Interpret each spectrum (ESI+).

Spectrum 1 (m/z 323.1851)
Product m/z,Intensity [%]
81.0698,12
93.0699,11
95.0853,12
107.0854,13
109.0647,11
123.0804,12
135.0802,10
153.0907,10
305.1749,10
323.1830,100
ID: Composition C18H27O5+; not identified further. It comes off at 276 s.
Peaks:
m/z 323.1830 C18H27O5+ precursor
m/z 305.1749 C18H25O4+ loss of H2O
m/z 153.0907 C9H13O2+
m/z 109.0647 C7H9O+
m/z 107.0854 C8H11+
m/z 95.0853 C7H11+
m/z 93.0699 C7H9+
m/z 81.0698 C6H9+

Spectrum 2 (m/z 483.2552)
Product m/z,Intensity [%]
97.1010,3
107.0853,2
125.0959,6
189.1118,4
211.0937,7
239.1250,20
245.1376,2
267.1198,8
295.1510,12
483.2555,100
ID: Ion C23H40NaO9+, likely [M+Na]+ of C23H40O9; structure open. It comes off at 309 s.
Peaks:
m/z 483.2555 C23H40NaO9+ precursor
m/z 295.1510 C14H24NaO5+
m/z 267.1198 C12H20NaO5+
m/z 245.1376 C12H21O5+
m/z 239.1250 C11H20NaO4+
m/z 211.0937 C9H16NaO4+
m/z 189.1118 C9H17O4+
m/z 107.0853 C8H11+
m/z 97.1010 C7H13+
Ranked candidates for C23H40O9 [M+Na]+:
0.07 CCOC(=O)CCCCCCCC(=O)OCC(CO)OC(=O)CCCCCCCC(=O)O (in silico)
0.03 CCOC(=O)CCCCCCCC(=O)OCC(O)COC(=O)CCCCCCCC(=O)O (in silico)
0.90 none of these

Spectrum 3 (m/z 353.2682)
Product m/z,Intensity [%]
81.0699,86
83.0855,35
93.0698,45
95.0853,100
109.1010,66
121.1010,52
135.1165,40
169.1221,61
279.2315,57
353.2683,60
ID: Composition C21H37O4+; not identified further. It comes off at 356 s.
Peaks:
m/z 353.2683 C21H37O4+ precursor
m/z 279.2315 C18H31O2+ loss of C3H6O2
m/z 169.1221 C10H17O2+
m/z 135.1165 C10H15+
m/z 121.1010 C9H13+
m/z 109.1010 C8H13+
m/z 95.0853 C7H11+
m/z 93.0698 C7H9+
m/z 83.0855 C6H11+
m/z 81.0699 C6H9+

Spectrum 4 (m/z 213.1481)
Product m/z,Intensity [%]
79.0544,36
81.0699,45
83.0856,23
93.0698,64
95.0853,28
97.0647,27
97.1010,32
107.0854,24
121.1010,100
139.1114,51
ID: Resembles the [M+H-H2O]+ spectrum of 10-Methoxy-10-oxodecanoic acid (COC(=O)CCCCCCCCC(=O)O, m/z 199.1329); the precursor differs by +CH2. That gives C12H21O3+. The link is tentative. It comes off at 282 s.
Peaks:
m/z 139.1114 C9H15O+ loss of C3H6O2
m/z 121.1010 C9H13+ loss of C3H8O3
m/z 107.0854 C8H11+
m/z 97.1010 C7H13+
m/z 97.0647 C6H9O+
m/z 95.0853 C7H11+
m/z 93.0698 C7H9+
m/z 83.0856 C6H11+
m/z 81.0699 C6H9+
m/z 79.0544 C6H7+

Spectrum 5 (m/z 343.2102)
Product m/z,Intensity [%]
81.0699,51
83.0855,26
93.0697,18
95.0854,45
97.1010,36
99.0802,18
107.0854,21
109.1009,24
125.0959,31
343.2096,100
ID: Ion formula probably C18H31O6+. It comes off at 291 s.
Peaks:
m/z 343.2096 C18H31O6+ precursor
m/z 109.1009 C8H13+
m/z 107.0854 C8H11+
m/z 99.0802 C6H11O+
m/z 97.1010 C7H13+
m/z 95.0854 C7H11+
m/z 93.0697 C7H9+
m/z 83.0855 C6H11+
m/z 81.0699 C6H9+

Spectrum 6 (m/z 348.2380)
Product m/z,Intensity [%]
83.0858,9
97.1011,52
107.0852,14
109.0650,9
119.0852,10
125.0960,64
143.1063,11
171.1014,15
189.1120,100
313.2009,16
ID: Ion C17H34NO6+, likely [M+NH4]+ of C17H30O6; structure open. It comes off at 283 s.
Peaks:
m/z 313.2009 C17H29O5+ loss of H2O + NH3
m/z 189.1120 C9H17O4+
m/z 171.1014 C9H15O3+
m/z 143.1063 C8H15O2+
m/z 119.0852 C9H11+
m/z 109.0650 C7H9O+
m/z 107.0852 C8H11+
m/z 97.1011 C7H13+
m/z 83.0858 C6H11+

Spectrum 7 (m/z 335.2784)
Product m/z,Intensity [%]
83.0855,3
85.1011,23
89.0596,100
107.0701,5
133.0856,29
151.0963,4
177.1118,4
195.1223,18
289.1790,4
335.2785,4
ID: Composition C18H39O5+; not identified further. It comes off at 353 s.
Peaks:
m/z 335.2785 C18H39O5+ precursor
m/z 195.1223 C8H19O5+
m/z 151.0963 C6H15O4+
m/z 107.0701 C4H11O3+
m/z 85.1011 C6H13+

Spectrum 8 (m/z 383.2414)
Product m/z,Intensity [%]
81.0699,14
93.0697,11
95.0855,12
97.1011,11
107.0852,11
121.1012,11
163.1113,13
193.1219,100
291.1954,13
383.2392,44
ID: Ion formula probably C21H35O6+. Another ion of the same compound would help confirm this. It comes off at 323 s.
Peaks:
m/z 383.2392 C21H35O6+ precursor
m/z 291.1954 C18H27O3+ loss of C3H8O3
m/z 193.1219 C12H17O2+
m/z 163.1113 C11H15O+
m/z 121.1012 C9H13+
m/z 107.0852 C8H11+
m/z 97.1011 C7H13+
m/z 95.0855 C7H11+
m/z 93.0697 C7H9+
m/z 81.0699 C6H9+

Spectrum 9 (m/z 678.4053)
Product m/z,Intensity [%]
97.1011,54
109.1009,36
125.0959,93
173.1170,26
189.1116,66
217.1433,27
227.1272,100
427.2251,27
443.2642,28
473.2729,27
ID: Ion C33H60NO13+, likely [M+NH4]+ of C33H56O13; structure open. It comes off at 343 s.
Peaks:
m/z 473.2729 C24H41O9+
m/z 443.2642 C23H39O8+
m/z 227.1272 C12H19O4+
m/z 217.1433 C11H21O4+
m/z 189.1116 C9H17O4+
m/z 173.1170 C9H17O3+
m/z 109.1009 C8H13+
m/z 97.1011 C7H13+

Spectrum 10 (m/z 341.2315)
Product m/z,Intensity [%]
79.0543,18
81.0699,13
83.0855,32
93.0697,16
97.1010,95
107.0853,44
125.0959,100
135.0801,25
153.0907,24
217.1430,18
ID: Composition C19H33O5+; not identified further. It comes off at 345 s.
Peaks:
m/z 217.1430 C11H21O4+
m/z 153.0907 C9H13O2+
m/z 107.0853 C8H11+
m/z 97.1010 C7H13+
m/z 93.0697 C7H9+
m/z 83.0855 C6H11+
m/z 81.0699 C6H9+
m/z 79.0543 C6H7+

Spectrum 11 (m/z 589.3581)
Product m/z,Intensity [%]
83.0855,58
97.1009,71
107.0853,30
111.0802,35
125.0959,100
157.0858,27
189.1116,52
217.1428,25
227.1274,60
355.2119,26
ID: Ion C30H53O11+, likely [M+H]+ of C30H52O11; structure open. It comes off at 344 s.
Peaks:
m/z 355.2119 C19H31O6+
m/z 227.1274 C12H19O4+
m/z 217.1428 C11H21O4+
m/z 189.1116 C9H17O4+
m/z 157.0858 C8H13O3+
m/z 111.0802 C7H11O+
m/z 107.0853 C8H11+
m/z 97.1009 C7H13+
m/z 83.0855 C6H11+

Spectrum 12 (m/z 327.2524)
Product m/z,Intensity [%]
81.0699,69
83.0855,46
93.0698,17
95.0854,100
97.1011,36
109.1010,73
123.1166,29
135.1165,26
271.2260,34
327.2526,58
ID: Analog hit: MG 18:2 | [M+H]+ | delta -28.0313 | -C2H4. So [M+H]+ of C19H34O4. The scaffold is a hypothesis. It comes off at 325 s.
Peaks:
m/z 327.2526 C19H35O4+ precursor
m/z 135.1165 C10H15+
m/z 123.1166 C9H15+
m/z 109.1010 C8H13+
m/z 97.1011 C7H13+
m/z 95.0854 C7H11+
m/z 93.0698 C7H9+
m/z 83.0855 C6H11+
m/z 81.0699 C6H9+

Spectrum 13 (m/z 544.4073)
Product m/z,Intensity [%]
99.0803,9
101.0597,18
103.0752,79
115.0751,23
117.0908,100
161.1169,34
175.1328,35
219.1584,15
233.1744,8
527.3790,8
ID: Ion C26H58NO10+, likely [M+NH4]+ of C26H54O10; structure open. It comes off at 260 s.
Peaks:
m/z 527.3790 C26H55O10+ loss of NH3
m/z 233.1744 C12H25O4+
m/z 219.1584 C11H23O4+
m/z 175.1328 C9H19O3+
m/z 161.1169 C8H17O3+
m/z 117.0908 C6H13O2+
m/z 115.0751 C6H11O2+
m/z 103.0752 C5H11O2+
m/z 101.0597 C5H9O2+
m/z 99.0803 C6H11O+
Ranked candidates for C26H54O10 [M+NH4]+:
0.15 CC(O)COC(C)COC(C)COC(C)COC(C)COC(C)COC(C)COC(C)COCCO (in silico)
0.05 CCOCC(O)COC(C)COC(C)COC(C)COC(C)COC(C)COC(C)COC(C)CO
0.05 CC(CO)OCC(C)OCC(C)OCC(C)OCC(C)OCC(C)OCC(C)OCC(C)OCCO (in silico)
0.75 none of these

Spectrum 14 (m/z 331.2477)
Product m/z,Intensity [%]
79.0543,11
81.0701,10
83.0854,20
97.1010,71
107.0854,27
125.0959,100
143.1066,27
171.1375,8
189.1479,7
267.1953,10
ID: Ion C18H35O5+, likely [M+H]+ of C18H34O5; structure open. It comes off at 338 s.
Peaks:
m/z 267.1953 C16H27O3+ loss of C2H8O2
m/z 189.1479 C10H21O3+
m/z 171.1375 C10H19O2+
m/z 143.1066 C8H15O2+
m/z 107.0854 C8H11+
m/z 97.1010 C7H13+
m/z 83.0854 C6H11+
m/z 81.0701 C6H9+
m/z 79.0543 C6H7+
Ranked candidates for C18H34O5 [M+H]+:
0.09 CCOC(=O)CCCCCCCOC(=O)CCCCCCCO (in silico)
0.03 O=C(O)CCCCCCCCCOC(=O)CCCCCCCO (in silico)
0.88 none of these

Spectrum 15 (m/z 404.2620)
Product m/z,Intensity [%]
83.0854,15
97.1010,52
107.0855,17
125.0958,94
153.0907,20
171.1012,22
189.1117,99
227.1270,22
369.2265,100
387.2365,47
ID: Ion C20H38NO7+, likely [M+NH4]+ of C20H34O7; structure open. It comes off at 314 s.
Peaks:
m/z 387.2365 C20H35O7+ loss of NH3
m/z 369.2265 C20H33O6+ loss of H2O + NH3
m/z 227.1270 C12H19O4+
m/z 189.1117 C9H17O4+
m/z 171.1012 C9H15O3+
m/z 153.0907 C9H13O2+
m/z 107.0855 C8H11+
m/z 97.1010 C7H13+
m/z 83.0854 C6H11+

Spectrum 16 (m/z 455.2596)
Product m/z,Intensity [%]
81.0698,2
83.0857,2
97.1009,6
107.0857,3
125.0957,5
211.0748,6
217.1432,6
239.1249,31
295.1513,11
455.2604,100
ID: Composition C22H40NaO8+; not identified further. Another ion of the same compound would help confirm this. It comes off at 301 s.
Peaks:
m/z 455.2604 C22H40NaO8+ precursor
m/z 295.1513 C14H24NaO5+
m/z 239.1249 C11H20NaO4+
m/z 217.1432 C11H21O4+
m/z 211.0748 C14H11O2+
m/z 107.0857 C8H11+
m/z 97.1009 C7H13+
m/z 83.0857 C6H11+
m/z 81.0698 C6H9+

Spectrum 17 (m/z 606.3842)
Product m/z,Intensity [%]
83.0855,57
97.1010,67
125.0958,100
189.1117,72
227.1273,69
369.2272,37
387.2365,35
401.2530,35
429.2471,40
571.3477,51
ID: Ion C30H56NO11+, likely [M+NH4]+ of C30H52O11; structure open. It comes off at 344 s.
Peaks:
m/z 571.3477 C30H51O10+ loss of H2O + NH3
m/z 429.2471 C22H37O8+
m/z 401.2530 C21H37O7+
m/z 387.2365 C20H35O7+
m/z 369.2272 C20H33O6+
m/z 227.1273 C12H19O4+
m/z 189.1117 C9H17O4+
m/z 97.1010 C7H13+
m/z 83.0855 C6H11+

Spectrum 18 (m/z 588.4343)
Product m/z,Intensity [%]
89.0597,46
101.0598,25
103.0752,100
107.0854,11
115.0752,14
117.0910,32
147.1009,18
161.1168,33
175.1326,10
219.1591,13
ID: Ion C28H62NO11+, likely [M+NH4]+ of C28H58O11; structure open. It comes off at 263 s.
Peaks:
m/z 219.1591 C11H23O4+
m/z 175.1326 C9H19O3+
m/z 161.1168 C8H17O3+
m/z 147.1009 C7H15O3+
m/z 117.0910 C6H13O2+
m/z 115.0752 C6H11O2+
m/z 107.0854 C8H11+
m/z 103.0752 C5H11O2+
m/z 101.0598 C5H9O2+
m/z 89.0597 C4H9O2+

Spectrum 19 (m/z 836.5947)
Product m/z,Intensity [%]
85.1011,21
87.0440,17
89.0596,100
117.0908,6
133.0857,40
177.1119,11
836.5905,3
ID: Ion C40H86NO16+, likely [M+NH4]+ of C40H82O16; structure open. It comes off at 349 s.
Peaks:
m/z 836.5905 C40H86NO16+ precursor
m/z 177.1119 C8H17O4+
m/z 133.0857 C6H13O3+
m/z 117.0908 C6H13O2+
m/z 89.0596 C4H9O2+
m/z 87.0440 C4H7O2+
m/z 85.1011 C6H13+
Ranked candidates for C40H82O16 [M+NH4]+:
0.43 CCCCCCCCCCOCCOCCOCCOCCOCCOCCOCCOCCOCCOCCOCCOCCOCCOCCOCCO
0.57 none of these

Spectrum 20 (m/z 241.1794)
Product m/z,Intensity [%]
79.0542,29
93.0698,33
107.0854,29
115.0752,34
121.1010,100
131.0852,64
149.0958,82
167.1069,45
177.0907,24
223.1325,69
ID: Composition C14H25O3+; not identified further. It comes off at 340 s.
Peaks:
m/z 167.1069 C10H15O2+ loss of C4H10O
m/z 131.0852 C10H11+
m/z 121.1010 C9H13+
m/z 115.0752 C6H11O2+
m/z 107.0854 C8H11+
m/z 93.0698 C7H9+
m/z 79.0542 C6H7+

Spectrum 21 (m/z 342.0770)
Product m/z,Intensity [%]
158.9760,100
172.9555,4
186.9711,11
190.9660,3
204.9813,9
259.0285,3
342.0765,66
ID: C15H17Cl2N3O2, seen as [M+H]+. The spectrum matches Propiconazole, CCCC1COC(Cn2cncn2)(c2ccc(Cl)cc2Cl)O1 (MSI level 2). It comes off at 327 s.
Peaks:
m/z 342.0765 C15H18Cl2N3O2+ precursor
m/z 259.0285 C12H13Cl2O2+ loss of C3H5N3
m/z 204.9813 C8H7Cl2O2+
m/z 190.9660 C7H5Cl2O2+
m/z 186.9711 C8H5Cl2O+
m/z 172.9555 C7H3Cl2O+
m/z 158.9760 C7H5Cl2+

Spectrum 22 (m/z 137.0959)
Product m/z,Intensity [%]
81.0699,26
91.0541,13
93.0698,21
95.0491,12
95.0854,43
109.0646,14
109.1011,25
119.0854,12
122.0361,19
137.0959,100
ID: Composition C9H13O+; not identified further. It comes off at 275 s.
Peaks:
m/z 137.0959 C9H13O+ precursor
m/z 119.0854 C9H11+ loss of H2O
m/z 109.1011 C8H13+ loss of CO
m/z 109.0646 C7H9O+ loss of C2H4
m/z 95.0854 C7H11+ loss of C2H2O
m/z 95.0491 C6H7O+ loss of C3H6
m/z 93.0698 C7H9+ loss of C2H4O
m/z 91.0541 C7H7+ loss of C2H6O
m/z 81.0699 C6H9+ loss of C3H4O

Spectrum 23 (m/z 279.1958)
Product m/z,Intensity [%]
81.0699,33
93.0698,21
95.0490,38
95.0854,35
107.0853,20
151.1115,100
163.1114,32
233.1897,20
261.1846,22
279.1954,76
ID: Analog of FA 18:3;O; mass difference -16.0313, -CH4. Formula C17H26O3, [M+H]+. The scaffold is a hypothesis. It comes off at 336 s.
Peaks:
m/z 279.1954 C17H27O3+ precursor
m/z 261.1846 C17H25O2+ loss of H2O
m/z 233.1897 C16H25O+ loss of CH2O2
m/z 163.1114 C11H15O+
m/z 151.1115 C10H15O+
m/z 107.0853 C8H11+
m/z 95.0854 C7H11+
m/z 95.0490 C6H7O+
m/z 93.0698 C7H9+
m/z 81.0699 C6H9+

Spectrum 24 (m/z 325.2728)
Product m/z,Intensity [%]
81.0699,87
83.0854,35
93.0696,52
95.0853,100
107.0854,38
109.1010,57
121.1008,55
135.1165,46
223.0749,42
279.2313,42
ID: Composition C20H37O3+; not identified further. Likely class: Fatty Acyls. It comes off at 356 s.
Peaks:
m/z 279.2313 C18H31O2+ loss of C2H6O
m/z 135.1165 C10H15+
m/z 121.1008 C9H13+
m/z 109.1010 C8H13+
m/z 107.0854 C8H11+
m/z 95.0853 C7H11+
m/z 93.0696 C7H9+
m/z 83.0854 C6H11+
m/z 81.0699 C6H9+

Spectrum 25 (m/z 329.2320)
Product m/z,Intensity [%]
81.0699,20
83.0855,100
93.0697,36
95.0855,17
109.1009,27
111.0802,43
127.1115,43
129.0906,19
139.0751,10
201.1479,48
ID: Composition C18H33O5+; not identified further. It comes off at 310 s.
Peaks:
m/z 201.1479 C11H21O3+
m/z 139.0751 C8H11O2+
m/z 129.0906 C7H13O2+
m/z 127.1115 C8H15O+
m/z 111.0802 C7H11O+
m/z 109.1009 C8H13+
m/z 95.0855 C7H11+
m/z 93.0697 C7H9+
m/z 83.0855 C6H11+
m/z 81.0699 C6H9+

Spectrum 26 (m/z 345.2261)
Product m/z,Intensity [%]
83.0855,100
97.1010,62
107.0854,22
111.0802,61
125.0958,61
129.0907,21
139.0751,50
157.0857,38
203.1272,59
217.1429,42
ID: Ion C18H33O6+, likely [M+H]+ of C18H32O6; structure open. It comes off at 328 s.
Peaks:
m/z 217.1429 C11H21O4+
m/z 203.1272 C10H19O4+
m/z 157.0857 C8H13O3+
m/z 139.0751 C8H11O2+
m/z 129.0907 C7H13O2+
m/z 111.0802 C7H11O+
m/z 107.0854 C8H11+
m/z 97.1010 C7H13+
m/z 83.0855 C6H11+

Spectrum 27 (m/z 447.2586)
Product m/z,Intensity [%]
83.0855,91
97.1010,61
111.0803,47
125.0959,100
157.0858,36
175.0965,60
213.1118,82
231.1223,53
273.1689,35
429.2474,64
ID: Ion C22H39O9+, likely [M+H]+ of C22H38O9; structure open. It comes off at 296 s.
Peaks:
m/z 429.2474 C22H37O8+ loss of H2O
m/z 273.1689 C14H25O5+
m/z 231.1223 C11H19O5+
m/z 213.1118 C11H17O4+
m/z 175.0965 C8H15O4+
m/z 157.0858 C8H13O3+
m/z 111.0803 C7H11O+
m/z 97.1010 C7H13+
m/z 83.0855 C6H11+

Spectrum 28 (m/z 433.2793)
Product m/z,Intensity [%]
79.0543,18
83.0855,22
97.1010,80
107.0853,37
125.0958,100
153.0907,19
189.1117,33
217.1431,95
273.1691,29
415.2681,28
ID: Ion formula probably C22H41O8+. It comes off at 302 s.
Peaks:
m/z 415.2681 C22H39O7+ loss of H2O
m/z 273.1691 C14H25O5+
m/z 217.1431 C11H21O4+
m/z 189.1117 C9H17O4+
m/z 153.0907 C9H13O2+
m/z 107.0853 C8H11+
m/z 97.1010 C7H13+
m/z 83.0855 C6H11+
m/z 79.0543 C6H7+

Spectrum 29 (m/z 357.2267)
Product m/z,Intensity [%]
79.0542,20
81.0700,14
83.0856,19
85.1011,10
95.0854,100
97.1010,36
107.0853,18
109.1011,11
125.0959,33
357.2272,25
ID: Ion C19H33O6+, likely [M+H]+ of C19H32O6; structure open. It comes off at 309 s.
Peaks:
m/z 357.2272 C19H33O6+ precursor
m/z 109.1011 C8H13+
m/z 107.0853 C8H11+
m/z 97.1010 C7H13+
m/z 95.0854 C7H11+
m/z 85.1011 C6H13+
m/z 83.0856 C6H11+
m/z 81.0700 C6H9+
m/z 79.0542 C6H7+

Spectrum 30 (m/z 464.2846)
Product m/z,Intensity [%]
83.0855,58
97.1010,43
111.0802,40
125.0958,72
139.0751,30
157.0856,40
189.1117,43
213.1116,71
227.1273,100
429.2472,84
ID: Ion C22H42NO9+, likely [M+NH4]+ of C22H38O9; structure open. Likely class: Glycerolipids. It comes off at 299 s.
Peaks:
m/z 429.2472 C22H37O8+ loss of H2O + NH3
m/z 227.1273 C12H19O4+
m/z 213.1116 C11H17O4+
m/z 189.1117 C9H17O4+
m/z 157.0856 C8H13O3+
m/z 139.0751 C8H11O2+
m/z 111.0802 C7H11O+
m/z 97.1010 C7H13+
m/z 83.0855 C6H11+

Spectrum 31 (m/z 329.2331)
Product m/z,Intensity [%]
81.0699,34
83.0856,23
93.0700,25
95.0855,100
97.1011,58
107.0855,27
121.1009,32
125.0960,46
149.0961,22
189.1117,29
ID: Ion C18H33O5+, likely [M+H]+ of C18H32O5; structure open. It comes off at 270 s.
Peaks:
m/z 189.1117 C9H17O4+
m/z 149.0961 C10H13O+
m/z 121.1009 C9H13+
m/z 107.0855 C8H11+
m/z 97.1011 C7H13+
m/z 95.0855 C7H11+
m/z 93.0700 C7H9+
m/z 83.0856 C6H11+
m/z 81.0699 C6H9+

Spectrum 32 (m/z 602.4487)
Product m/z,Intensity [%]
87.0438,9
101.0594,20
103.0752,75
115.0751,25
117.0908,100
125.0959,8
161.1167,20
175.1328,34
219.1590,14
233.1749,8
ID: Ion C29H64NO11+, likely [M+NH4]+ of C29H60O11; structure open. It comes off at 277 s.
Peaks:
m/z 233.1749 C12H25O4+
m/z 219.1590 C11H23O4+
m/z 175.1328 C9H19O3+
m/z 161.1167 C8H17O3+
m/z 117.0908 C6H13O2+
m/z 115.0751 C6H11O2+
m/z 103.0752 C5H11O2+
m/z 101.0594 C5H9O2+
m/z 87.0438 C4H7O2+

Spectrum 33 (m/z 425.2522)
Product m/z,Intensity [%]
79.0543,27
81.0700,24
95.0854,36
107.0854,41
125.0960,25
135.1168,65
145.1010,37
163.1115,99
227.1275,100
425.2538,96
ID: Ion formula probably C23H37O7+. It comes off at 272 s.
Peaks:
m/z 425.2538 C23H37O7+ precursor
m/z 227.1275 C12H19O4+
m/z 163.1115 C11H15O+
m/z 145.1010 C11H13+
m/z 135.1168 C10H15+
m/z 107.0854 C8H11+
m/z 95.0854 C7H11+
m/z 81.0700 C6H9+
m/z 79.0543 C6H7+

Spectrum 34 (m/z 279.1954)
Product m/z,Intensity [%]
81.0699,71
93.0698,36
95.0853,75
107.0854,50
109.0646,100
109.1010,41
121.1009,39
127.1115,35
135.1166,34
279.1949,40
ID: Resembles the [M+H-H2O]+ spectrum of 5-hydroxyculmorin (CC1(C)C(O)CCC2(C)C3C(O)CC2(C)C(O)C31, m/z 237.1849); the precursor differs by +C2H2O. Ion formula C17H27O3+. The scaffold is a hypothesis. It comes off at 299 s.
Peaks:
m/z 279.1949 C17H27O3+ precursor
m/z 135.1166 C10H15+
m/z 121.1009 C9H13+
m/z 109.1010 C8H13+
m/z 109.0646 C7H9O+
m/z 107.0854 C8H11+
m/z 95.0853 C7H11+
m/z 93.0698 C7H9+
m/z 81.0699 C6H9+

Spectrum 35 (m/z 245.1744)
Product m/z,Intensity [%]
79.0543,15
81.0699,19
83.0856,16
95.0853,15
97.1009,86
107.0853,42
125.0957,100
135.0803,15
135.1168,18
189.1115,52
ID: Ion C13H25O4+, likely [M+H]+ of C13H24O4; structure open. It comes off at 305 s.
Peaks:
m/z 189.1115 C9H17O4+ loss of C4H8
m/z 135.1168 C10H15+
m/z 107.0853 C8H11+
m/z 97.1009 C7H13+
m/z 95.0853 C7H11+
m/z 83.0856 C6H11+
m/z 81.0699 C6H9+
m/z 79.0543 C6H7+

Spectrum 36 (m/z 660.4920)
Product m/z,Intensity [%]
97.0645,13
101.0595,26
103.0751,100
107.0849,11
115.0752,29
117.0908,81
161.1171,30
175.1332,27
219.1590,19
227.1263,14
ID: Ion C32H70NO12+, likely [M+NH4]+ of C32H66O12; structure open. It comes off at 296 s.
Peaks:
m/z 219.1590 C11H23O4+
m/z 175.1332 C9H19O3+
m/z 161.1171 C8H17O3+
m/z 117.0908 C6H13O2+
m/z 115.0752 C6H11O2+
m/z 107.0849 C8H11+
m/z 103.0751 C5H11O2+
m/z 101.0595 C5H9O2+
m/z 97.0645 C6H9O+
Ranked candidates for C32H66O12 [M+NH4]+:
0.08 CC(O)COC(C)COC(C)COC(C)COC(C)COC(C)COC(C)COC(C)COC(C)COC(C)COCCO (in silico)
0.06 CC(CO)OCC(C)OCC(C)OCC(C)OCC(C)OCC(C)OCC(C)OCC(C)OCC(C)OCC(C)OCCO (in silico)
0.04 CCOCC(O)COC(C)COC(C)COC(C)COC(C)COC(C)COC(C)COC(C)COC(C)COC(C)CO
0.82 none of these

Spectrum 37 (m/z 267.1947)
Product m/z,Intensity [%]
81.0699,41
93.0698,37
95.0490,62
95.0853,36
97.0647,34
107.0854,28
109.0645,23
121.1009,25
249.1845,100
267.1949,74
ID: Ion C16H27O3+, likely [M+H]+ of C16H26O3; structure open. It comes off at 289 s.
Peaks:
m/z 267.1949 C16H27O3+ precursor
m/z 249.1845 C16H25O2+ loss of H2O
m/z 121.1009 C9H13+
m/z 109.0645 C7H9O+
m/z 107.0854 C8H11+
m/z 97.0647 C6H9O+
m/z 95.0853 C7H11+
m/z 95.0490 C6H7O+
m/z 93.0698 C7H9+
m/z 81.0699 C6H9+
Ranked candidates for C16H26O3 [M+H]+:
0.21 9-(5-propylfuran-2-yl)nonanoic acid, CCCc1ccc(CCCCCCCCC(=O)O)o1
0.13 5-Butyl-2-furanoctanoic acid, CCCCc1ccc(CCCCCCCC(=O)O)o1
0.66 none of these

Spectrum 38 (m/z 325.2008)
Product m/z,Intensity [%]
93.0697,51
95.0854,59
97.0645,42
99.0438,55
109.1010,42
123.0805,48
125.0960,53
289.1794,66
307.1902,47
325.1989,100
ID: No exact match. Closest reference: FA 18:3;O2 ([M+H-H2O]+ 293.2111), shifted by +31.9898 (+O2). That gives C18H29O5+. Treat the relationship as a lead only. It comes off at 254 s.
Peaks:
m/z 325.1989 C18H29O5+ precursor
m/z 307.1902 C18H27O4+ loss of H2O
m/z 109.1010 C8H13+
m/z 99.0438 C5H7O2+
m/z 97.0645 C6H9O+
m/z 95.0854 C7H11+
m/z 93.0697 C7H9+

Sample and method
Species named by the depositors: Homo sapiens
Instrument: Q Exactive
Preparation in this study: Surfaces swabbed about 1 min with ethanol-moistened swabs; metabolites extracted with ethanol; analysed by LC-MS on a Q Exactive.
Setting: house
Extract: ethanol
Material: surface swab
Project: Homechem LCMS data
MassIVE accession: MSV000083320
